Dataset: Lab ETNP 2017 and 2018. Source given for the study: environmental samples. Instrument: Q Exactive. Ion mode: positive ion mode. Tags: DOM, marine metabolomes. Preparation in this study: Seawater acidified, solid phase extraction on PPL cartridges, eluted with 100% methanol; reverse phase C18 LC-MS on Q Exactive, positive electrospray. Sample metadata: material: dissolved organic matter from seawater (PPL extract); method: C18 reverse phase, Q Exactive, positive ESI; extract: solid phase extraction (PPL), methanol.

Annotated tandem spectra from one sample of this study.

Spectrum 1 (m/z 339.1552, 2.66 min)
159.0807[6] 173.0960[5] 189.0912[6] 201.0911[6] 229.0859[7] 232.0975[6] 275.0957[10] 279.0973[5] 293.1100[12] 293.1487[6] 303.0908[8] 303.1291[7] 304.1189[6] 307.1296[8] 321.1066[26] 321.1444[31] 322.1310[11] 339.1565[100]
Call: Ion formula C16H23N2O6+; adduct and structure open. Confidence 0.94.
Candidates for C16H22N2O6 [M+H]+, with the chance of each: Pyriferine b, C=C1CCC(OC)C(=O)C1=C(O)C1(C)NC(=O)CCC(N)C(=O)O1: 13%; not listed: 87%
Annotated peaks: m/z 339.1565 C16H23N2O6+ precursor; m/z 321.1444 C16H21N2O5+ loss of H2O; m/z 307.1296 C15H19N2O5+ loss of CH4O; m/z 304.1189 C16H18NO5+ loss of H2O + NH3; m/z 279.0973 C13H15N2O5+ loss of C3H8O; m/z 232.0975 C13H14NO3+; m/z 229.0859 C14H13O3+; m/z 201.0911 C13H13O2+; m/z 189.0912 C12H13O2+; m/z 173.0960 C12H13O+; m/z 159.0807 C11H11O+

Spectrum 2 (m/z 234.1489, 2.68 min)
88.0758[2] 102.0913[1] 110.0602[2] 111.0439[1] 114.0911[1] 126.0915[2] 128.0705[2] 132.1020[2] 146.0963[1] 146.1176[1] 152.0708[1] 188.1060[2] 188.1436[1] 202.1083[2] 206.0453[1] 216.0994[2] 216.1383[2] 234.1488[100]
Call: Ion formula C14H20NO2+; adduct and structure open. Confidence 0.98.
Annotated peaks: m/z 234.1488 C14H20NO2+ precursor; m/z 216.1383 C14H18NO+ loss of H2O; m/z 188.1436 C13H18N+ loss of CH2O2; m/z 152.0708 C8H10NO2+ loss of C6H10; m/z 146.1176 C7H16NO2+ loss of C7H4; m/z 146.0963 C10H12N+ loss of C4H8O2; m/z 132.1020 C6H14NO2+; m/z 128.0705 C6H10NO2+; m/z 126.0915 C7H12NO+; m/z 114.0911 C6H12NO+; m/z 111.0439 C6H7O2+; m/z 110.0602 C6H8NO+; m/z 102.0913 C5H12NO+; m/z 88.0758 C4H10NO+

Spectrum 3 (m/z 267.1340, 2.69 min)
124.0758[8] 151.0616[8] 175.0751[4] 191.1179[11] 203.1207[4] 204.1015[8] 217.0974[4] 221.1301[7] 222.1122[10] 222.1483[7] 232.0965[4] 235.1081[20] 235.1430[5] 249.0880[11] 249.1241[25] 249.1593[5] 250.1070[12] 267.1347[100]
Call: C13H19N2O4+; most likely C13H18N2O4 as [M+H]+. No structure assigned. Confidence 0.86.
Annotated peaks: m/z 267.1347 C13H19N2O4+ precursor; m/z 250.1070 C13H16NO4+ loss of NH3; m/z 249.1241 C13H17N2O3+ loss of H2O; m/z 235.1081 C12H15N2O3+ loss of CH4O; m/z 232.0965 C13H14NO3+ loss of H2O + NH3; m/z 222.1122 C12H16NO3+ loss of CH3NO; m/z 217.0974 C12H13N2O2+ loss of CH6O2; m/z 204.1015 C12H14NO2+ loss of CH5NO2; m/z 191.1179 C11H15N2O+ loss of C2H4O3; m/z 175.0751 C11H11O2+ loss of C2H8N2O2; m/z 124.0758 C7H10NO+

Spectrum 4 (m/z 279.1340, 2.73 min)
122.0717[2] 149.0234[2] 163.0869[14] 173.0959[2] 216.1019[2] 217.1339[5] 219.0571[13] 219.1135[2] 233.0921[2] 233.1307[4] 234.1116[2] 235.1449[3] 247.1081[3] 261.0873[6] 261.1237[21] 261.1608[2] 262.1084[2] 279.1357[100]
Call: Ion formula C14H19N2O4+; adduct and structure open. Confidence 0.91.
Annotated peaks: m/z 279.1357 C14H19N2O4+ precursor; m/z 262.1084 C14H16NO4+ loss of NH3; m/z 261.1237 C14H17N2O3+ loss of H2O; m/z 247.1081 C13H15N2O3+ loss of CH4O; m/z 235.1449 C13H19N2O2+ loss of CO2; m/z 234.1116 C13H16NO3+ loss of CH3NO; m/z 233.0921 C12H13N2O3+ loss of C2H6O; m/z 219.1135 C12H15N2O2+ loss of C2H4O2; m/z 217.1339 C13H17N2O+ loss of CH2O3; m/z 216.1019 C13H14NO2+ loss of CH5NO2; m/z 173.0959 C12H13O+; m/z 163.0869 C9H11N2O+; m/z 149.0234 C8H5O3+

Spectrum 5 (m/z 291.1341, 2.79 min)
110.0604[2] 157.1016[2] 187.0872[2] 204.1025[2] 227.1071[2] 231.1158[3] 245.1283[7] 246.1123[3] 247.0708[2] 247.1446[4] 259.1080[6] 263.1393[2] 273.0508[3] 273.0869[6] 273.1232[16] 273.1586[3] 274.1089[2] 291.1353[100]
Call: Ion formula C15H19N2O4+; adduct and structure open. Confidence 0.99.
Annotated peaks: m/z 291.1353 C15H19N2O4+ precursor; m/z 273.1232 C15H17N2O3+ loss of H2O; m/z 263.1393 C14H19N2O3+ loss of CO; m/z 259.1080 C14H15N2O3+ loss of CH4O; m/z 247.1446 C14H19N2O2+ loss of CO2; m/z 247.0708 C12H11N2O4+ loss of C3H8; m/z 246.1123 C14H16NO3+ loss of CH3NO; m/z 245.1283 C14H17N2O2+ loss of CH2O2; m/z 204.1025 C12H14NO2+ loss of C3H5NO2; m/z 187.0872 C11H11N2O+; m/z 157.1016 C12H13+; m/z 110.0604 C6H8NO+

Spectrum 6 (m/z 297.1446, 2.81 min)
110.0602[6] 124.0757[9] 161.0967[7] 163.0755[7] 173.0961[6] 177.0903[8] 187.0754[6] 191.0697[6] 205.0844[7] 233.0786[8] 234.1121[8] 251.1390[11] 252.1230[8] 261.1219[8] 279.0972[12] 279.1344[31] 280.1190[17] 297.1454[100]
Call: Ion formula C14H21N2O5+; adduct and structure open. Confidence 0.98.
Annotated peaks: m/z 297.1454 C14H21N2O5+ precursor; m/z 280.1190 C14H18NO5+ loss of NH3; m/z 279.1344 C14H19N2O4+ loss of H2O; m/z 252.1230 C13H18NO4+ loss of CH3NO; m/z 251.1390 C13H19N2O3+ loss of CH2O2; m/z 234.1121 C13H16NO3+ loss of CH5NO2; m/z 191.0697 C11H11O3+; m/z 187.0754 C12H11O2+; m/z 177.0903 C11H13O2+; m/z 173.0961 C12H13O+; m/z 163.0755 C10H11O2+; m/z 161.0967 C11H13O+; m/z 124.0757 C7H10NO+; m/z 110.0602 C6H8NO+

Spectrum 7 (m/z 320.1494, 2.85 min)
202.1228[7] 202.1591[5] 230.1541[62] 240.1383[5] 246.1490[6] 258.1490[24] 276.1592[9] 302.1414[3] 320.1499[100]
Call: C17H22NO5+; most likely C17H21NO5 as [M+H]+. No structure assigned. Confidence 0.89.
Annotated peaks: m/z 320.1499 C17H22NO5+ precursor; m/z 276.1592 C16H22NO3+ loss of CO2; m/z 258.1490 C16H20NO2+ loss of CH2O3; m/z 246.1490 C15H20NO2+ loss of C2H2O3; m/z 240.1383 C16H18NO+ loss of CH4O4; m/z 230.1541 C15H20NO+ loss of C2H2O4; m/z 202.1591 C14H20N+; m/z 202.1228 C13H16NO+

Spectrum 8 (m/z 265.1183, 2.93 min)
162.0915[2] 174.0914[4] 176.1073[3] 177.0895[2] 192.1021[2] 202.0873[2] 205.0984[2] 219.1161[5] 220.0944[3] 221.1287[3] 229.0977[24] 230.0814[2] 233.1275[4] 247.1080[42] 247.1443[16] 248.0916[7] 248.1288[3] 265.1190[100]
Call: Ion formula C13H17N2O4+; adduct and structure open. Confidence 0.99.
Annotated peaks: m/z 265.1190 C13H17N2O4+ precursor; m/z 248.0916 C13H14NO4+ loss of NH3; m/z 247.1080 C13H15N2O3+ loss of H2O; m/z 230.0814 C13H12NO3+ loss of H2O + NH3; m/z 229.0977 C13H13N2O2+ loss of 2 H2O; m/z 221.1287 C12H17N2O2+ loss of CO2; m/z 202.0873 C12H12NO2+ loss of CH5NO2; m/z 192.1021 C11H14NO2+ loss of C2H3NO2; m/z 176.1073 C11H14NO+ loss of C2H3NO3; m/z 174.0914 C11H12NO+ loss of C2H5NO3; m/z 162.0915 C10H12NO+
